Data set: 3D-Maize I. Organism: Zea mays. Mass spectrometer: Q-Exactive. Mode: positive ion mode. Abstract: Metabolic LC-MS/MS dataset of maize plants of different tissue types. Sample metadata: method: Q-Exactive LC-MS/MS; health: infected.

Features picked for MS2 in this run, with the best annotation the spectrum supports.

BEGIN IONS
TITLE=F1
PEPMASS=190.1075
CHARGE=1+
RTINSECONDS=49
85.0298 3
86.0616 2
87.0446 100 C4H7O2+
88.0480 5
88.0763 4 C4H10NO+
105.9635 8
111.0092 2
116.9666 8
116.9875 2
130.0864 75 C6H12NO2+ (loss of C2H4O2)
131.0903 7
134.9986 2
139.0026 12
139.9822 14
140.0062 4
146.0620 3
148.0985 3
149.9547 2
157.0135 7
158.9988 3
164.0367 3
166.9828 2
167.9648 4
167.9795 21
168.9796 2
173.0832 3
177.0097 2
190.1074 10 C8H16NO4+ (precursor)
END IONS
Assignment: The ion is C8H16NO4+. Class: Carboxylic acids and derivatives.

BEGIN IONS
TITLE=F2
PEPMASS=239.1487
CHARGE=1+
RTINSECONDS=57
81.0710 2
83.0868 3
84.9608 2
87.0453 5
89.0602 100 C4H9O2+
90.0642 3
95.0867 4
107.0712 4 C4H11O3+
108.1370 2
128.0645 2
133.0877 49
143.0029 2
161.0133 3
163.0390 17
164.0441 4
172.0986 3
177.1138 3
194.0834 3
194.9437 19
195.1259 9
216.0559 2
217.9628 13
218.0011 3
222.1152 2
234.9642 2
END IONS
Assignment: The ion is C10H23O6+. Class: Organooxygen compounds. Possibly formed in the source.

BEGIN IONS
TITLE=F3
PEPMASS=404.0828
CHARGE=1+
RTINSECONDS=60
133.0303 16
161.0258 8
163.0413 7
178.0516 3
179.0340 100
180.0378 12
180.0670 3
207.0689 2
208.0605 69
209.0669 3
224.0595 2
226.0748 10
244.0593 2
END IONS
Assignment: Not annotated.

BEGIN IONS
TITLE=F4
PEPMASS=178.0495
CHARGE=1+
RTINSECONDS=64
88.0227 3
91.0558 6
95.0496 11 C6H7O+ (loss of C3HNO2)
105.0351 5
117.0353 5
119.0494 15 C8H7O+ (loss of CHNO2)
122.0601 12 C7H8NO+ (loss of C2O2)
123.0457 5
128.9523 4
133.0285 59 C8H5O2+ (loss of CH3NO)
134.0328 2
135.0333 9
145.0284 18
146.0336 5
147.0450 2
149.0609 2
150.0550 100 C8H8NO2+ (loss of CO)
151.0394 17 C8H7O3+ (loss of HCN)
151.0605 11
154.9430 3
155.9761 3
161.0233 19 C9H5O3+ (loss of NH3)
172.9527 10
174.9876 6
178.0496 36 C9H8NO3+ (precursor)
END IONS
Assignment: The ion is C9H8NO3+.
Candidates, with the chance of each: 5-Methoxyisatin, COc1ccc2c(c1)C(=O)C(=O)N2 as [M+H]+ 0.10; 2-Hydroxy-7-methoxy-2H-1,4-benzoxazin-3(4H)-one, COc1ccc2c(c1)OC(O)C(=O)N2 as [M+H-H2O]+ 0.03; not listed 0.87

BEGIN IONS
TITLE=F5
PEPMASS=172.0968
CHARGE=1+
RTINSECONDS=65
83.0497 8 C5H7O+ (loss of C3H7NO2)
83.0865 2
86.0615 4
87.0446 100 C4H7O2+ (loss of C4H7NO)
88.0480 5
89.0715 9
89.9413 3
100.1126 7 C6H14N+ (loss of C2O3)
101.0602 10 C5H9O2+ (loss of C3H5NO)
107.9520 3
111.0444 18 C6H7O2+ (loss of C2H7NO)
125.9628 4
127.0773 3
128.1452 4
129.0549 10 C6H9O3+ (loss of C2H5N)
130.9682 7
148.9769 17
149.9636 3
150.0160 3
155.0703 17 C8H11O3+ (loss of NH3)
172.0968 25 C8H14NO3+ (precursor)
END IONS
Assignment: The ion is C8H14NO3+.

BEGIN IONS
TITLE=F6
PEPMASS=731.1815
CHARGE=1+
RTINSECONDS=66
163.0411 21
185.0222 10
197.0439 4
215.0534 37 C7H12NaO6+
377.0839 100 C16H18NaO9+
378.0876 30
END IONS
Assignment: The ion is C32H36NaO18+.

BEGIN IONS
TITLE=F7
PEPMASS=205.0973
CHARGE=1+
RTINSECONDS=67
87.0446 5
101.0601 5
118.0655 9 C8H8N+ (loss of C3H5NO2)
132.0811 4 C9H10N+ (loss of C2H3NO2)
144.0809 12 C10H10N+ (loss of CH3NO2)
146.0600 79 C9H8NO+ (loss of C2H5NO)
147.0636 8
159.0917 8 C10H11N2+ (loss of CH2O2)
163.0389 4
170.0600 4 C11H8NO+ (loss of H2O + NH3)
188.0706 100 C11H10NO2+ (loss of NH3)
189.0740 15
END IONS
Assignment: Putatively Tryptophan (C11H12N2O2, [M+H]+): NC(Cc1c[nH]c2ccccc12)C(=O)O The isomer O=C(O)CNCc1c[nH]c2ccccc12 fits about as well.

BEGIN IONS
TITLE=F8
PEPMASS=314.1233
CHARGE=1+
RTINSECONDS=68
79.0548 9 C6H7+
81.0349 3
81.0705 39 C6H9+
82.0746 4
85.0290 40 C4H5O2+
86.0332 2
97.0289 24 C5H5O2+
99.0455 2
102.0930 3
103.0395 3
107.0506 3
109.0287 7 C6H5O2+
127.0391 14 C6H7O3+
145.0515 6
152.0706 100 C8H10NO2+
153.0742 10
166.0886 10
194.0813 36 C10H12NO3+
195.0876 5
216.1263 2
218.0812 11 C12H12NO3+ (loss of C2H8O4)
230.0845 2
248.0962 2
260.0913 7 C14H14NO4+ (loss of 3 H2O)
END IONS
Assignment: C14H20NO7+; most likely C14H19NO7 as [M+H]+. No structure assigned.
Candidates for C14H19NO7 [M+H]+, with the chance of each: O=C1C2CC=CCC2C(=O)N1C1OC(CO)C(O)C(O)C1O (in silico) 0.20; not listed 0.80

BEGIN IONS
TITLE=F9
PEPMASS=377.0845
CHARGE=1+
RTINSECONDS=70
135.0455 3
145.0296 2
147.0460 4
163.0389 48 C9H7O3+
164.0427 6
179.0340 4 C9H7O4+
180.0315 1
185.0238 25
186.0274 4
197.0419 15 C7H10NaO5+
215.0525 69 C7H12NaO6+
216.0593 6
231.0154 4
359.0737 13 C16H16NaO8+ (loss of H2O)
360.0829 2
377.0842 100 C16H18NaO9+ (precursor)
END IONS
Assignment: Level 2: Chlorogenic Acid | C16H18O9 | [M+Na]+ | O=C(C=Cc1ccc(O)c(O)c1)OC1CC(O)(C(=O)O)CC(O)C1O The isomer Cryptochlorogenic acid (O=C(C=Cc1ccc(O)c(O)c1)OC1C(O)CC(O)(C(=O)O)CC1O) fits about as well. Class: Organooxygen compounds. May be an in-source fragment of F6.

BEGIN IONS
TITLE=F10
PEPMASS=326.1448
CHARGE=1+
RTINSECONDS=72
81.0341 9 C5H5O+
85.0290 76 C4H5O2+
86.0323 3
87.0082 30 C3H3O3+
89.0602 4
97.0288 31 C5H5O2+
98.0332 2
99.0445 10 C5H7O2+
105.0186 100 C3H5O4+
106.0232 5
109.0287 22 C6H5O2+
127.0391 79 C6H7O3+
128.0441 7
133.0878 2
145.0495 29 C6H9O4+
147.0302 2
150.0932 2
159.0289 13 C6H7O5+
166.0861 12 C9H12NO2+
189.0424 4
213.0426 3
231.0497 22 C9H11O7+ (loss of C3H13NO2)
232.0571 3
249.0608 7 C9H13O8+ (loss of C3H11NO)
283.1802 2
END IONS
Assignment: C12H24NO9+; most likely C12H20O9 as [M+NH4]+. No structure assigned. Class: Organooxygen compounds.
Candidates for C12H20O9 [M+NH4]+, with the chance of each: CC(C)OC1OC(COC(=O)CC(=O)O)C(O)C(O)C1O (in silico) 0.15; CCCOC1OC(COC(=O)CC(=O)O)C(O)C(O)C1O (in silico) 0.07; not listed 0.78

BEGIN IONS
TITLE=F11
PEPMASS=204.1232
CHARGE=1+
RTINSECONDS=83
85.0295 5 C4H5O2+
85.9869 3
86.0615 10
87.0446 93 C4H7O2+
88.0487 4
88.0769 5
90.9781 4
93.0713 11
97.0295 3
98.9768 3
101.0602 100 C5H9O2+
102.0585 2
102.0645 13
109.0295 3
109.0664 3
114.0923 3
120.0457 3
121.0650 21 C8H9O+ (loss of CH9NO3)
123.9473 3
130.0865 44 C6H12NO2+ (loss of C3H6O2)
131.0907 3
132.9783 3
139.9830 7
144.1022 25 C7H14NO2+ (loss of C2H4O2)
146.0614 5
148.0415 4
158.0812 44 C7H12NO3+ (loss of C2H6O)
160.0990 4
163.9419 4
178.0502 34
181.9521 3
188.0731 12
204.1254 19 C9H18NO4+ (precursor)
END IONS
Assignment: The ion is C9H18NO4+. Class: Carboxylic acids and derivatives.

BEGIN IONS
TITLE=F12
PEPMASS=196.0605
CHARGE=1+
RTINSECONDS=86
95.0496 3
122.0602 6 C7H8NO+ (loss of C2H2O3)
130.0865 3
135.0315 3
138.0659 3
140.0708 4
145.0282 3
150.0549 74 C8H8NO2+ (loss of CH2O2)
151.0583 7
177.0544 4
178.0497 100 C9H8NO3+ (loss of H2O)
179.0532 14
196.0605 5 C9H10NO4+ (precursor)
END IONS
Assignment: The ion is C9H10NO4+.

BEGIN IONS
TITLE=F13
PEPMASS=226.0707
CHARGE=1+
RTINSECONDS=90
85.0290 8 C4H5O2+
85.0663 6
90.9783 4
97.0299 5
98.9768 5
99.0451 2
116.9877 5
131.0870 4
137.0473 7
150.0563 4
152.0356 2
155.0592 2
158.0814 21
158.9986 6
163.0282 4
163.0410 5
164.0361 5
165.0444 14
167.0727 4
170.0814 7 C8H12NO3+ (loss of C2O2)
177.0098 5
178.0499 35 C9H8NO3+ (loss of CH4O2)
179.0547 3
180.0656 55 C9H10NO3+ (loss of CH2O2)
181.0687 9
183.0543 3
190.0520 2
191.1092 4
193.0368 23 C9H7NO4+•
208.0604 100 C10H10NO4+ (loss of H2O)
209.0673 12
212.0041 6
END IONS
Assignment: C10H12NO5+; most likely C10H11NO5 as [M+H]+. No structure assigned.
Candidates for C10H11NO5 [M+H]+, with the chance of each: HM2BOA, COc1ccc2c(c1OC)OC(O)C(=O)N2 0.35; COc1c(CO)ccc2c1OC(O)C(=O)N2 0.06; 7-amino-3-hydroxy-4,6-dimethoxy-3H-2-benzofuran-1-one, COc1cc(OC)c2c(c1N)C(=O)OC2O 0.05; not listed 0.54

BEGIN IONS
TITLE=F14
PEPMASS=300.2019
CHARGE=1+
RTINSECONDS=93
89.0602 100 C4H9O2+ from *CCOCCO
90.0645 6
133.0860 66 C6H13O3+ from *CCOCCOCCO
134.0906 5
177.1121 22
195.1241 5
208.0625 2
239.1520 5
283.1470 3
283.1750 57 C12H27O7+ (loss of NH3)
284.1826 6
END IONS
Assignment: Hexaethylene glycol, OCCOCCOCCOCCOCCOCCO; C12H26O7, [M+NH4]+. No standard was run. Class: Organooxygen compounds.
Candidates for C12H26O7 [M+NH4]+, with the chance of each: Hexaethylene glycol, OCCOCCOCCOCCOCCOCCO 0.93; not listed 0.07

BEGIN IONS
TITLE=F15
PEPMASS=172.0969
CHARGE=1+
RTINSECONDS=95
83.0506 8
83.0869 3
86.0606 5 C4H8NO+ (loss of C4H6O2)
87.0446 100 C4H7O2+ (loss of C4H7NO)
88.0481 5
89.0715 10
100.1124 5 C6H14N+ (loss of C2O3)
101.0602 9 C5H9O2+ (loss of C3H5NO)
111.0444 17 C6H7O2+ (loss of C2H7NO)
125.9625 2
127.0769 3
128.1452 3
129.0547 10 C6H9O3+ (loss of C2H5N)
130.9666 6
148.9790 9
150.0166 3
155.0703 19 C8H11O3+ (loss of NH3)
172.0968 27 C8H14NO3+ (precursor)
END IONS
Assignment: The ion is C8H14NO3+.

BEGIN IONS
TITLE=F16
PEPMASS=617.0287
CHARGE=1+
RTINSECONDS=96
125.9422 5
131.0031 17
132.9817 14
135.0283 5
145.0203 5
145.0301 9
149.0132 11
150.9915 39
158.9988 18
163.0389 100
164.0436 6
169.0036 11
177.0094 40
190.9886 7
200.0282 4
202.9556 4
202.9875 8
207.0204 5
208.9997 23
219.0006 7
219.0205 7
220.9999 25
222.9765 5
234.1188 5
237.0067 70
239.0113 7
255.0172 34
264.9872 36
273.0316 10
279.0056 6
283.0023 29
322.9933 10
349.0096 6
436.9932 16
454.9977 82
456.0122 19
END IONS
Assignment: Unknown.

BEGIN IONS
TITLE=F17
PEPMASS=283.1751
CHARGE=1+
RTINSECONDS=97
87.0451 2 C4H7O2+
89.0603 100 C4H9O2+ from *CCOCCO
90.0642 3
95.0867 2
114.0562 2
133.0860 55 C6H13O3+ from *CCOCCOCCO
134.0907 5
145.1891 2
150.9929 5
177.1146 13
218.1624 2
221.8903 2
232.9727 2
239.1528 10
END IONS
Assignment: Neutral formula C12H26O7 ([M+H]+); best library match Hexaethylene glycol, SMILES OCCOCCOCCOCCOCCOCCO. No standard was run, so an isomer is possible. Belongs to Organic oxygen compounds > Organooxygen compounds.

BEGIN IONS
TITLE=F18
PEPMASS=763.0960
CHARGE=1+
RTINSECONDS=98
163.0389 30 C9H7O3+
164.0422 4
185.0209 17 C9H6NaO3+
231.0111 100 C6H8NaO8+
232.0144 8
393.0427 34 C15H14NaO11+
394.0453 7
END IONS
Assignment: The ion is C30H28NaO22+.
Candidates for C15H14O11 [2M+Na]+, with the chance of each: 2-O-Caffeoylhydroxycitric acid, O=C(O)CC(O)(C(=O)O)C(OC(=O)C=Cc1ccc(O)c(O)c1)C(=O)O 0.30; not listed 0.70
